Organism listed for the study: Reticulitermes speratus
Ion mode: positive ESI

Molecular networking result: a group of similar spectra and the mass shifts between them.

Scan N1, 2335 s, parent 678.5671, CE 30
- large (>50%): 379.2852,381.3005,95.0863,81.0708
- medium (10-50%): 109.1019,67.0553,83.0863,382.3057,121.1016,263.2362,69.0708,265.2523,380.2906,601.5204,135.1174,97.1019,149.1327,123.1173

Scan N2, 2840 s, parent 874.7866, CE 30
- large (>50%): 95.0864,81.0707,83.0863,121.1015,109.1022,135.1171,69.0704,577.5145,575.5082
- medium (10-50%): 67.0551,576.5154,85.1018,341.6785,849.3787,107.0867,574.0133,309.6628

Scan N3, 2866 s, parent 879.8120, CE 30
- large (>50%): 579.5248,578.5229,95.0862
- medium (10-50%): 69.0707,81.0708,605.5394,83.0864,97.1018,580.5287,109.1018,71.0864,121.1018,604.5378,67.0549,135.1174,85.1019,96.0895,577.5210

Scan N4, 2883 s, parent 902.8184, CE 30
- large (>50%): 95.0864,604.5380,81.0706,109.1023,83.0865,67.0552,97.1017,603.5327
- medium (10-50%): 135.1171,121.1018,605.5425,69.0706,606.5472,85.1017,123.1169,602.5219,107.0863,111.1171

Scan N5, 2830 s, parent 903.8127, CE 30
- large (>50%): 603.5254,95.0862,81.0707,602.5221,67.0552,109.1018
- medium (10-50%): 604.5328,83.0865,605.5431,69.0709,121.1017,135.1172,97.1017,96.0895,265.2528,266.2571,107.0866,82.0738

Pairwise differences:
N4 vs N1: delta m/z 224.2513, +C16H32
N5 vs N4: delta m/z 0.9943, +N -CH
N4 vs N2: delta m/z 28.0318, +C2H4
N5 vs N3: delta m/z 24.0008, +C2

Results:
N1: Tentative composition C41H76NO6+.
N4: The ion is C57H108NO6+. Class: Glycerolipids.
N5: The ion is C56H107N2O6+. This ion alone may not settle the call.
N2: Assigned ions: 121.1015 C9H13+, 95.0864 C7H11+, 83.0863 C6H11+, 81.0707 C6H9+. Tentative composition C55H104NO6+.
N3: The ion is C54H107N2O6+. This ion alone may not settle the call.
